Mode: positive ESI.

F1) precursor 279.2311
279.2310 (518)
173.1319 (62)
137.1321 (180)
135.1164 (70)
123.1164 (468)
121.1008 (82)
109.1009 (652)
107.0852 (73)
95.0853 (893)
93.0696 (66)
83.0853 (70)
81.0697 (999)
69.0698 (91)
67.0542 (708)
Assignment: Ion formula C18H31O2+; adduct and structure open. RT = 380 s.
Annotated peaks: m/z 279.2310 C18H31O2+ (precursor); m/z 137.1321 C10H17+; m/z 135.1164 C10H15+; m/z 123.1164 C9H15+; m/z 121.1008 C9H13+; m/z 109.1009 C8H13+; m/z 107.0852 C8H11+; m/z 95.0853 C7H11+; m/z 93.0696 C7H9+; m/z 83.0853 C6H11+; m/z 81.0697 C6H9+; m/z 69.0698 C5H9+; m/z 67.0542 C5H7+

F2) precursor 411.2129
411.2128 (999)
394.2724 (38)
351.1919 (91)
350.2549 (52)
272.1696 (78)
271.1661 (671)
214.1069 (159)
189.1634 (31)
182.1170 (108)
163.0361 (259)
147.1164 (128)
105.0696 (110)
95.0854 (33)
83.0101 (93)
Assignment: C23H32NaO5+; most likely C23H32O5 as [M+Na]+. No structure assigned. RT = 380 s.
Ranked candidates for C23H32O5 [M+Na]+: Tricycloalternarene b, CC(=O)OCC(C)=CCCC(C)C1=CCC2(C)OC3=C(CC12)C(=O)C(O)CC3, p=11%; not listed, p=89%
Annotated peaks: m/z 411.2128 C23H32NaO5+ (precursor); m/z 351.1919 C21H28NaO3+ loss of C2H4O2; m/z 271.1661 C16H24NaO2+; m/z 189.1634 C14H21+; m/z 163.0361 C7H8NaO3+; m/z 147.1164 C11H15+; m/z 105.0696 C8H9+; m/z 95.0854 C7H11+; m/z 83.0101 C2H4NaO2+

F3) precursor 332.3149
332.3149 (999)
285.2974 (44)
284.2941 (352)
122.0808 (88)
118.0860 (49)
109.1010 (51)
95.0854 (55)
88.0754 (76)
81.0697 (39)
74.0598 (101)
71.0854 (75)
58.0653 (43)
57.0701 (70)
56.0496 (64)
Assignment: Best ion formula, uncertain: C19H42NO3+. RT = 380 s.
Annotated peaks: m/z 332.3149 C19H42NO3+ (precursor); m/z 284.2941 C18H38NO+ loss of CH4O2; m/z 122.0808 C4H12NO3+; m/z 118.0860 C5H12NO2+; m/z 109.1010 C8H13+; m/z 95.0854 C7H11+; m/z 88.0754 C4H10NO+; m/z 81.0697 C6H9+; m/z 74.0598 C3H8NO+; m/z 71.0854 C5H11+; m/z 58.0653 C3H8N+; m/z 57.0701 C4H9+; m/z 56.0496 C3H6N+

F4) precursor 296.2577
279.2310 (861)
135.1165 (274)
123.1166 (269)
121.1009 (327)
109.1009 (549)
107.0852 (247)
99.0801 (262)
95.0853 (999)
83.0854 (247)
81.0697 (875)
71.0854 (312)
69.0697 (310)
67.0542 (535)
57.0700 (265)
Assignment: Ion formula C18H34NO2+; adduct and structure open. RT = 382 s.
Annotated peaks: m/z 279.2310 C18H31O2+ loss of NH3; m/z 135.1165 C10H15+; m/z 123.1166 C9H15+; m/z 121.1009 C9H13+; m/z 109.1009 C8H13+; m/z 107.0852 C8H11+; m/z 99.0801 C6H11O+; m/z 95.0853 C7H11+; m/z 83.0854 C6H11+; m/z 81.0697 C6H9+; m/z 71.0854 C5H11+; m/z 69.0697 C5H9+; m/z 67.0542 C5H7+; m/z 57.0700 C4H9+

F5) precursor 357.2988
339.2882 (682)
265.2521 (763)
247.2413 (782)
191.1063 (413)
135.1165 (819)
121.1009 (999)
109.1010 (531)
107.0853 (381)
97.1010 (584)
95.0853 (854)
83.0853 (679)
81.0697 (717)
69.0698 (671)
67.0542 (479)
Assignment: Ion formula C21H41O4+; adduct and structure open. Class: Glycerolipids. RT = 384 s.
Annotated peaks: m/z 339.2882 C21H39O3+ loss of H2O; m/z 265.2521 C18H33O+ loss of C3H8O3; m/z 247.2413 C18H31+; m/z 135.1165 C10H15+; m/z 121.1009 C9H13+; m/z 109.1010 C8H13+; m/z 107.0853 C8H11+; m/z 97.1010 C7H13+; m/z 95.0853 C7H11+; m/z 83.0853 C6H11+; m/z 81.0697 C6H9+; m/z 69.0698 C5H9+; m/z 67.0542 C5H7+

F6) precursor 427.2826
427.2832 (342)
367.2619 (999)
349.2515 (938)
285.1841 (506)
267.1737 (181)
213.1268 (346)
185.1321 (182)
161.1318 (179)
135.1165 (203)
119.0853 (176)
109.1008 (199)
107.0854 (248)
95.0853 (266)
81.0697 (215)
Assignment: Ion formula C27H39O4+; adduct and structure open. RT = 385 s.
Annotated peaks: m/z 427.2832 C27H39O4+ (precursor); m/z 367.2619 C25H35O2+ loss of C2H4O2; m/z 349.2515 C25H33O+ loss of C2H6O3; m/z 285.1841 C19H25O2+; m/z 267.1737 C19H23O+; m/z 213.1268 C15H17O+; m/z 185.1321 C14H17+; m/z 161.1318 C12H17+; m/z 135.1165 C10H15+; m/z 119.0853 C9H11+; m/z 109.1008 C8H13+; m/z 107.0854 C8H11+; m/z 95.0853 C7H11+; m/z 81.0697 C6H9+

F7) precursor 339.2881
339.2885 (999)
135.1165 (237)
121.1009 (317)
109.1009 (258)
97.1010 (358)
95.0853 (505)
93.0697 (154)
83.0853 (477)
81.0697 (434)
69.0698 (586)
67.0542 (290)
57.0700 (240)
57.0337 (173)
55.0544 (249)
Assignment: Ion formula C21H39O3+; adduct and structure open. Class: Glycerolipids. RT = 385 s.
Annotated peaks: m/z 339.2885 C21H39O3+ (precursor); m/z 135.1165 C10H15+; m/z 121.1009 C9H13+; m/z 109.1009 C8H13+; m/z 97.1010 C7H13+; m/z 95.0853 C7H11+; m/z 93.0697 C7H9+; m/z 83.0853 C6H11+; m/z 81.0697 C6H9+; m/z 69.0698 C5H9+; m/z 67.0542 C5H7+; m/z 57.0700 C4H9+; m/z 57.0337 C3H5O+; m/z 55.0544 C4H7+

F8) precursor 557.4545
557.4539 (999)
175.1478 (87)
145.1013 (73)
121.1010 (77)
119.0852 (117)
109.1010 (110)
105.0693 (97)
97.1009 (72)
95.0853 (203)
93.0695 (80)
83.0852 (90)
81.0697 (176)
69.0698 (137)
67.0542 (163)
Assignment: Ion formula C36H61O4+; adduct and structure open. Class: Fatty Acyls. RT = 385 s.
Annotated peaks: m/z 557.4539 C36H61O4+ (precursor); m/z 175.1478 C13H19+; m/z 145.1013 C11H13+; m/z 121.1010 C9H13+; m/z 119.0852 C9H11+; m/z 109.1010 C8H13+; m/z 105.0693 C8H9+; m/z 97.1009 C7H13+; m/z 95.0853 C7H11+; m/z 93.0695 C7H9+; m/z 83.0852 C6H11+; m/z 81.0697 C6H9+; m/z 69.0698 C5H9+; m/z 67.0542 C5H7+

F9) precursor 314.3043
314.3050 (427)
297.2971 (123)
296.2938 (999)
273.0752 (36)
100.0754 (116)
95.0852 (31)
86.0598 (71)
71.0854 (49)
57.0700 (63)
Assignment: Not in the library, but it fragments like SPB 18:0;O offset by +27.9949 = +CO. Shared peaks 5, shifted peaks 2. Likely C19H39NO2, observed as [M+H]+. The formula is firmer than the structure. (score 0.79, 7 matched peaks). RT = 386 s.
Annotated peaks: m/z 314.3050 C19H40NO2+ (precursor); m/z 296.2938 C19H38NO+ loss of H2O; m/z 86.0598 C4H8NO+; m/z 71.0854 C5H11+; m/z 57.0700 C4H9+

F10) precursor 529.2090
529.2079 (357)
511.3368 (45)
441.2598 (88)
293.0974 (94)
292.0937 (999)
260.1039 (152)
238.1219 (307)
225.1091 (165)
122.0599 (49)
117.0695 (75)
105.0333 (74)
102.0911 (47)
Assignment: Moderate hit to Asperphenamate, C(=O)(NC(Cc1ccccc1)C(=O)OCC(Cc1ccccc1)NC(=O)c1ccccc1)c1ccccc1; C32H30N2O4 as [M+Na]+. The formula is firmer than the structure. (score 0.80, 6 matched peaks). RT = 386 s.
Annotated peaks: m/z 529.2079 C32H30N2NaO4+ (precursor); m/z 292.0937 C16H15NNaO3+; m/z 260.1039 C16H15NNaO+; m/z 238.1219 C16H16NO+; m/z 122.0599 C7H8NO+; m/z 117.0695 C9H9+; m/z 105.0333 C7H5O+

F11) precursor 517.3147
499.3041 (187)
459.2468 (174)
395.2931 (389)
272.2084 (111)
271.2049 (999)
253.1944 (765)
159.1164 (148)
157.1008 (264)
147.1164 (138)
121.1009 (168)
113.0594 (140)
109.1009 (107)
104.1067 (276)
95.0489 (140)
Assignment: C30H45O7+; most likely C30H44O7 as [M+H]+. No structure assigned. RT = 387 s.
Annotated peaks: m/z 499.3041 C30H43O6+ loss of H2O; m/z 395.2931 C27H39O2+; m/z 271.2049 C19H27O+; m/z 253.1944 C19H25+; m/z 159.1164 C12H15+; m/z 157.1008 C12H13+; m/z 147.1164 C11H15+; m/z 121.1009 C9H13+; m/z 113.0594 C6H9O2+; m/z 109.1009 C8H13+; m/z 95.0489 C6H7O+

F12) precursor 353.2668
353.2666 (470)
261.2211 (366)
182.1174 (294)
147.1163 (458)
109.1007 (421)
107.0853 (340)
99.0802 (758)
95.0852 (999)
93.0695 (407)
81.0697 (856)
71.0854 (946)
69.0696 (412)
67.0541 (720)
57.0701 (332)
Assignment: Ion formula C21H37O4+; adduct and structure open. RT = 390 s.
Annotated peaks: m/z 353.2666 C21H37O4+ (precursor); m/z 261.2211 C18H29O+ loss of C3H8O3; m/z 147.1163 C11H15+; m/z 109.1007 C8H13+; m/z 107.0853 C8H11+; m/z 99.0802 C6H11O+; m/z 95.0852 C7H11+; m/z 93.0695 C7H9+; m/z 81.0697 C6H9+; m/z 71.0854 C5H11+; m/z 69.0696 C5H9+; m/z 67.0541 C5H7+; m/z 57.0701 C4H9+

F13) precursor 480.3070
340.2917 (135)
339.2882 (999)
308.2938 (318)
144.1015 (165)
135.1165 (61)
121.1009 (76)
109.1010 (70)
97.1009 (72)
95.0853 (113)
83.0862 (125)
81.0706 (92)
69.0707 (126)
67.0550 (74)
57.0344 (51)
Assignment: lysophosphatidylethanolamine; LPE 18:1; C23H46NO7P; [M+H]+. RT = 390 s.
Annotated peaks: m/z 339.2882 C21H39O3+; m/z 308.2938 C20H38NO+; m/z 144.1015 C7H14NO2+; m/z 135.1165 C10H15+; m/z 121.1009 C9H13+; m/z 109.1010 C8H13+; m/z 97.1009 C7H13+; m/z 95.0853 C7H11+; m/z 83.0862 C6H11+; m/z 81.0706 C6H9+; m/z 69.0707 C5H9+; m/z 67.0550 C5H7+

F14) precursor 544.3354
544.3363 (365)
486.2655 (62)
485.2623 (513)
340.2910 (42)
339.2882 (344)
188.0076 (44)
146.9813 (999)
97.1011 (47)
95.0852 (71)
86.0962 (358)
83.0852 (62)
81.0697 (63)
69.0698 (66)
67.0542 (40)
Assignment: Lipid LPC 18:1 (C26H52NO7P, [M+Na]+); chains and positions are not fixed. RT = 391 s.
Annotated peaks: m/z 544.3363 C26H52NNaO7P+ (precursor); m/z 485.2623 C23H43NaO7P+ loss of C3H9N; m/z 339.2882 C21H39O3+; m/z 188.0076 C4H8NNaO4P+; m/z 146.9813 C2H5NaO4P+; m/z 97.1011 C7H13+; m/z 95.0852 C7H11+; m/z 86.0962 C5H12N+; m/z 83.0852 C6H11+; m/z 81.0697 C6H9+; m/z 69.0698 C5H9+

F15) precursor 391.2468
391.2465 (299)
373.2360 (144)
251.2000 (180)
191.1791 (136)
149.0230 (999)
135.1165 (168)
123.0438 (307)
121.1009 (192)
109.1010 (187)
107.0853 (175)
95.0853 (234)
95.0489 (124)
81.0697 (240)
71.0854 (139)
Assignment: Ion formula C23H35O5+; adduct and structure open. RT = 395 s.
Annotated peaks: m/z 391.2465 C23H35O5+ (precursor); m/z 373.2360 C23H33O4+ loss of H2O; m/z 251.2000 C16H27O2+; m/z 191.1791 C14H23+; m/z 149.0230 C8H5O3+; m/z 135.1165 C10H15+; m/z 123.0438 C7H7O2+; m/z 121.1009 C9H13+; m/z 109.1010 C8H13+; m/z 107.0853 C8H11+; m/z 95.0853 C7H11+; m/z 95.0489 C6H7O+; m/z 81.0697 C6H9+; m/z 71.0854 C5H11+

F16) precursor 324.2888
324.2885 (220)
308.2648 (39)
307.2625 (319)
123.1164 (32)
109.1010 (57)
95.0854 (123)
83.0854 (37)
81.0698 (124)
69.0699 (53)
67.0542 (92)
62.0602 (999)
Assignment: Lipid NAE 18:2 (C20H37NO2, [M+H]+); chains and positions are not fixed. RT = 395 s.
Annotated peaks: m/z 324.2885 C20H38NO2+ (precursor); m/z 307.2625 C20H35O2+ loss of NH3; m/z 109.1010 C8H13+; m/z 95.0854 C7H11+; m/z 81.0698 C6H9+; m/z 69.0699 C5H9+; m/z 67.0542 C5H7+; m/z 62.0602 C2H8NO+

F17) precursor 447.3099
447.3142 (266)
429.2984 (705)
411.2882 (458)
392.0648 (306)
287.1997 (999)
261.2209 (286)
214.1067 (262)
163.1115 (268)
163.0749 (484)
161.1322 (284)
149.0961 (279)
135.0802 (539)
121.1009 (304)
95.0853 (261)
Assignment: Best ion formula, uncertain: C27H43O5+. RT = 396 s.
Annotated peaks: m/z 447.3142 C27H43O5+ (precursor); m/z 429.2984 C27H41O4+ loss of H2O; m/z 411.2882 C27H39O3+ loss of 2 H2O; m/z 287.1997 C19H27O2+; m/z 261.2209 C18H29O+; m/z 163.1115 C11H15O+; m/z 163.0749 C10H11O2+; m/z 161.1322 C12H17+; m/z 149.0961 C10H13O+; m/z 135.0802 C9H11O+; m/z 121.1009 C9H13+; m/z 95.0853 C7H11+

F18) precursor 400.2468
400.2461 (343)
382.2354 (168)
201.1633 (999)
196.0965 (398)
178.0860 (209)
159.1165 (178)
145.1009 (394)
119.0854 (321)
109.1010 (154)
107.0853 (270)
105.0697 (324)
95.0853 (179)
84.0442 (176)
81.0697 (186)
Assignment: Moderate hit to Altersetin, CC=CC=CC1C=CC2CC(C)CCC2C1(C)C(O)=C1C(=O)C(C(C)O)N=C1O; C24H33NO4 as [M+H]+. The formula is firmer than the structure. Could also be CC=CC=CC1C=CC2CC(C)CCC2C1(C)C(=O)c1c(O)[nH]c(C(C)O)c1O. RT = 398 s.
Annotated peaks: m/z 400.2461 C24H34NO4+ (precursor); m/z 201.1633 C15H21+; m/z 196.0965 C10H14NO3+; m/z 178.0860 C10H12NO2+; m/z 159.1165 C12H15+; m/z 145.1009 C11H13+; m/z 119.0854 C9H11+; m/z 109.1010 C8H13+; m/z 107.0853 C8H11+; m/z 105.0697 C8H9+; m/z 95.0853 C7H11+; m/z 84.0442 C4H6NO+; m/z 81.0697 C6H9+

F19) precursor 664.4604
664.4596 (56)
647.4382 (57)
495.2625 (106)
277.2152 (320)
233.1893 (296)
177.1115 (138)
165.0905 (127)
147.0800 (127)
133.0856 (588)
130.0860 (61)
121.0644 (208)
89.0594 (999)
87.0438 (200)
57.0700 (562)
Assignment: Ion formula C34H66NO11+; adduct and structure open. RT = 399 s.
Annotated peaks: m/z 664.4596 C34H66NO11+ (precursor); m/z 277.2152 C18H29O2+; m/z 233.1893 C16H25O+; m/z 177.1115 C8H17O4+; m/z 165.0905 C10H13O2+; m/z 147.0800 C10H11O+; m/z 133.0856 C6H13O3+; m/z 121.0644 C8H9O+; m/z 89.0594 C4H9O2+; m/z 87.0438 C4H7O2+; m/z 57.0700 C4H9+

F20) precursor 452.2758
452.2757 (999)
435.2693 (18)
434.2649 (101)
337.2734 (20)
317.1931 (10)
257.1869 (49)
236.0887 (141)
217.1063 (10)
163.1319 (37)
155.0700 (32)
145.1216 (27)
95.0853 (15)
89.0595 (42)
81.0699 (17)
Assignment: C26H39NNaO4+; most likely C26H39NO4 as [M+Na]+. No structure assigned. RT = 400 s.
Annotated peaks: m/z 452.2757 C26H39NNaO4+ (precursor); m/z 434.2649 C26H37NNaO3+ loss of H2O; m/z 337.2734 C21H37O3+; m/z 257.1869 C16H26NaO+; m/z 236.0887 C10H15NNaO4+; m/z 163.1319 C8H19O3+; m/z 155.0700 C8H11O3+; m/z 145.1216 C8H17O2+; m/z 95.0853 C7H11+; m/z 81.0699 C6H9+

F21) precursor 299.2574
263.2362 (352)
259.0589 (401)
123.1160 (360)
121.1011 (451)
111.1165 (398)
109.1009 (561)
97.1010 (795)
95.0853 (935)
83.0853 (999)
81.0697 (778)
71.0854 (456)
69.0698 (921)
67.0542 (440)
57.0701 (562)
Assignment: Ion formula C18H35O3+; adduct and structure open. RT = 400 s.
Annotated peaks: m/z 263.2362 C18H31O+ loss of 2 H2O; m/z 123.1160 C9H15+; m/z 121.1011 C9H13+; m/z 111.1165 C8H15+; m/z 109.1009 C8H13+; m/z 97.1010 C7H13+; m/z 95.0853 C7H11+; m/z 83.0853 C6H11+; m/z 81.0697 C6H9+; m/z 71.0854 C5H11+; m/z 69.0698 C5H9+; m/z 67.0542 C5H7+; m/z 57.0701 C4H9+

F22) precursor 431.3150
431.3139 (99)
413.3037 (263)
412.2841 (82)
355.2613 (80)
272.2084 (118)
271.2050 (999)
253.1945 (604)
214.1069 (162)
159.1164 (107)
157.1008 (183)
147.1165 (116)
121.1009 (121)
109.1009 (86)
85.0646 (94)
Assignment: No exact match. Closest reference: diosgenin, CC1CCC2(OC1)OC1CC3C4CC=C5CC(O)CCC5(C)C4CCC3(C)C1C2C ([M+H]+ 415.3207), shifted by +15.9949 (+O). 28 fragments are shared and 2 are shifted. Formula C27H42O4, [M+H]+. The formula is firmer than the structure. RT = 400 s.
Annotated peaks: m/z 431.3139 C27H43O4+ (precursor); m/z 271.2050 C19H27O+; m/z 253.1945 C19H25+; m/z 159.1164 C12H15+; m/z 157.1008 C12H13+; m/z 147.1165 C11H15+; m/z 121.1009 C9H13+; m/z 109.1009 C8H13+

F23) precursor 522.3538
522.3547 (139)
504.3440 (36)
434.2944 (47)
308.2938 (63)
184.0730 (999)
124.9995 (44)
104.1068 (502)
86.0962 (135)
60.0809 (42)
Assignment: [M+H]+ of LPC 18:1, C26H52NO7P (rule-based lipid annotation). Double-bond position and branching are not determined. RT = 402 s.
Annotated peaks: m/z 522.3547 C26H53NO7P+ (precursor); m/z 308.2938 C20H38NO+; m/z 184.0730 C5H15NO4P+; m/z 124.9995 C2H6O4P+; m/z 104.1068 C5H14NO+; m/z 86.0962 C5H12N+; m/z 60.0809 C3H10N+

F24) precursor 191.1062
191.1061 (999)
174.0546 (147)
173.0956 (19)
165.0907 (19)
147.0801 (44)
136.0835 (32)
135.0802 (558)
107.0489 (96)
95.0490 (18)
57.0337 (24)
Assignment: Ion formula C12H15O2+; adduct and structure open. RT = 404 s.
Annotated peaks: m/z 191.1061 C12H15O2+ (precursor); m/z 147.0801 C10H11O+ loss of C2H4O; m/z 135.0802 C9H11O+ loss of C3H4O; m/z 107.0489 C7H7O+ loss of C5H8O; m/z 57.0337 C3H5O+

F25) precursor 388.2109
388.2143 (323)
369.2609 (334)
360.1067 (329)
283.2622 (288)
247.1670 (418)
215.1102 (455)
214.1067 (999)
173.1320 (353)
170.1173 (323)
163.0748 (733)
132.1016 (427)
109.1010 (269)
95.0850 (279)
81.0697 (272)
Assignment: Ion formula C22H30NO5+; adduct and structure open. RT = 406 s.
Annotated peaks: m/z 388.2143 C22H30NO5+ (precursor); m/z 214.1067 C10H16NO4+; m/z 173.1320 C13H17+; m/z 170.1173 C9H16NO2+; m/z 163.0748 C10H11O2+; m/z 132.1016 C6H14NO2+; m/z 109.1010 C8H13+; m/z 95.0850 C7H11+; m/z 81.0697 C6H9+

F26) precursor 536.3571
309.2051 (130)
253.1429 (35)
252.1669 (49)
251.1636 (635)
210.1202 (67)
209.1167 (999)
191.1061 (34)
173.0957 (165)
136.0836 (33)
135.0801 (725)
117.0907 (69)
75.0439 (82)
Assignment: C30H50NO7+; most likely C30H46O7 as [M+NH4]+. No structure assigned. RT = 409 s.
Annotated peaks: m/z 309.2051 C18H29O4+; m/z 251.1636 C15H23O3+; m/z 209.1167 C12H17O3+; m/z 173.0957 C12H13O+; m/z 135.0801 C9H11O+; m/z 117.0907 C6H13O2+; m/z 75.0439 C3H7O2+

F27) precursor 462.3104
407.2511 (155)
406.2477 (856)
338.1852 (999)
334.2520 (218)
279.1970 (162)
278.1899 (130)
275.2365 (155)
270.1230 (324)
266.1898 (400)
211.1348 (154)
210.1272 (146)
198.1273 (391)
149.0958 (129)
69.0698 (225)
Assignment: Level 3: C29H39N3O2 | [M+H]+ | echinulin or isomer | C=CC(C)(C)c1[nH]c2c(CC=C(C)C)cc(CC=C(C)C)cc2c1CC1NC(=O)C(C)NC1=O. RT = 413 s.
Annotated peaks: m/z 406.2477 C25H32N3O2+ loss of C4H8; m/z 338.1852 C20H24N3O2+; m/z 334.2520 C24H32N+; m/z 279.1970 C20H25N+•; m/z 278.1899 C20H24N+; m/z 270.1230 C15H16N3O2+; m/z 266.1898 C19H24N+; m/z 211.1348 C15H17N+•; m/z 210.1272 C15H16N+; m/z 198.1273 C14H16N+

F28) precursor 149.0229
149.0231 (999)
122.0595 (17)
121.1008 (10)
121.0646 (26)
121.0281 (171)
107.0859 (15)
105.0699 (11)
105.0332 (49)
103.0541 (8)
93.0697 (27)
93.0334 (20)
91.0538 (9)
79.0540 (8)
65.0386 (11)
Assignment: Ion formula C8H5O3+; adduct and structure open. RT = 417 s.
Annotated peaks: m/z 149.0231 C8H5O3+ (precursor); m/z 121.0281 C7H5O2+ loss of CO; m/z 105.0332 C7H5O+ loss of CO2; m/z 93.0334 C6H5O+ loss of C2O2; m/z 65.0386 C5H5+ loss of C3O3

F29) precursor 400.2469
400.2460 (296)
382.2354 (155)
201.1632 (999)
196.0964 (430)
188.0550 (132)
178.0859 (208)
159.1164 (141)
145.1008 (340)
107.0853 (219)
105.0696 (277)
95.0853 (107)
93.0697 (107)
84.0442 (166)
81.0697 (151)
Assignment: Tentative: Altersetin (C24H33NO4, [M+H]+), CC=CC=CC1C=CC2CC(C)CCC2C1(C)C(O)=C1C(=O)C(C(C)O)N=C1O, or a close isomer. The isomer CC=CC=CC1C=CC2CC(C)CCC2C1(C)C(=O)c1c(O)[nH]c(C(C)O)c1O fits about as well. RT = 420 s.
Annotated peaks: m/z 400.2460 C24H34NO4+ (precursor); m/z 382.2354 C24H32NO3+ loss of H2O; m/z 201.1632 C15H21+; m/z 196.0964 C10H14NO3+; m/z 178.0859 C10H12NO2+; m/z 159.1164 C12H15+; m/z 145.1008 C11H13+; m/z 107.0853 C8H11+; m/z 105.0696 C8H9+; m/z 95.0853 C7H11+; m/z 93.0697 C7H9+; m/z 84.0442 C4H6NO+; m/z 81.0697 C6H9+

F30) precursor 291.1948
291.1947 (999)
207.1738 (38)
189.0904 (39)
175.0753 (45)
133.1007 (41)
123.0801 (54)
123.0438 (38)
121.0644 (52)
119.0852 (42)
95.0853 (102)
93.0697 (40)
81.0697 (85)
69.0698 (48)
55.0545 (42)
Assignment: Ion formula C18H27O3+; adduct and structure open. RT = 422 s.
Annotated peaks: m/z 291.1947 C18H27O3+ (precursor); m/z 207.1738 C14H23O+ loss of C4H4O2; m/z 189.0904 C12H13O2+; m/z 175.0753 C11H11O2+; m/z 133.1007 C10H13+; m/z 123.0801 C8H11O+; m/z 123.0438 C7H7O2+; m/z 121.0644 C8H9O+; m/z 119.0852 C9H11+; m/z 95.0853 C7H11+; m/z 93.0697 C7H9+; m/z 81.0697 C6H9+; m/z 69.0698 C5H9+; m/z 55.0545 C4H7+

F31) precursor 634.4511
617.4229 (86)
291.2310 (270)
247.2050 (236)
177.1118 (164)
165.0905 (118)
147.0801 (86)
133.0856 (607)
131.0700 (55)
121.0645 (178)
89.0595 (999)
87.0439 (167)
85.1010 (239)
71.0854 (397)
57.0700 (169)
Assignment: Level 2: Nonoxynol-9 | C33H60O10 | [M+NH4]+ | CCCCCCCCCc1ccc(OCCOCCOCCOCCOCCOCCOCCOCCOCCO)cc1 A positional isomer or stereoisomer could give the same spectrum. RT = 423 s.
Annotated peaks: m/z 617.4229 C33H61O10+ loss of NH3; m/z 291.2310 C19H31O2+ (*CCOCCOc1ccc(CCCCCCCCC)cc1); m/z 247.2050 C17H27O+ (*CCOc1ccc(CCCCCCCCC)cc1); m/z 177.1118 C8H17O4+ (*CCOCCOCCOCCO); m/z 165.0905 C10H13O2+; m/z 147.0801 C10H11O+; m/z 133.0856 C6H13O3+ (*CCOCCOCCO); m/z 131.0700 C6H11O3+; m/z 121.0645 C8H9O+; m/z 89.0595 C4H9O2+ (*CCOCCO); m/z 87.0439 C4H7O2+; m/z 85.1010 C6H13+ (*CCCCCC); m/z 71.0854 C5H11+ (*CCCCC); m/z 57.0700 C4H9+ (*CCCC)

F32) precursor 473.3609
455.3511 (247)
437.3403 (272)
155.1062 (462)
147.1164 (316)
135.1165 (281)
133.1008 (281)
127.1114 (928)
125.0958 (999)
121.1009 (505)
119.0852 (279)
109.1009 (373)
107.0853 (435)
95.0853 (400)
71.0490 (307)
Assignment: Ion formula C30H49O4+; adduct and structure open. RT = 424 s.
Annotated peaks: m/z 455.3511 C30H47O3+ loss of H2O; m/z 437.3403 C30H45O2+ loss of 2 H2O; m/z 155.1062 C9H15O2+; m/z 147.1164 C11H15+; m/z 135.1165 C10H15+; m/z 133.1008 C10H13+; m/z 127.1114 C8H15O+; m/z 125.0958 C8H13O+; m/z 121.1009 C9H13+; m/z 119.0852 C9H11+; m/z 109.1009 C8H13+; m/z 107.0853 C8H11+; m/z 95.0853 C7H11+; m/z 71.0490 C4H7O+

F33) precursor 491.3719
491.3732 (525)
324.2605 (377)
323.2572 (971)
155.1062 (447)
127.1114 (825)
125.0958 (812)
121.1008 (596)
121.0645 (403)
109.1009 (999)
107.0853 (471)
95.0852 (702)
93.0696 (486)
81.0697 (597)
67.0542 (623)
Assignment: Ion formula C30H51O5+; adduct and structure open. RT = 424 s.
Annotated peaks: m/z 491.3732 C30H51O5+ (precursor); m/z 323.2572 C20H35O3+; m/z 155.1062 C9H15O2+; m/z 127.1114 C8H15O+; m/z 125.0958 C8H13O+; m/z 121.1008 C9H13+; m/z 121.0645 C8H9O+; m/z 109.1009 C8H13+; m/z 107.0853 C8H11+; m/z 95.0852 C7H11+; m/z 93.0696 C7H9+; m/z 81.0697 C6H9+; m/z 67.0542 C5H7+

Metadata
Sample origin: Alternaria
Instrument: Q Exactive
Material: fungal culture extract
Time: 3 weeks
Method: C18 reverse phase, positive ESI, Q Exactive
Extract: ethyl acetate
Study: Chemical and Genetic Fungal Diversity
Accession: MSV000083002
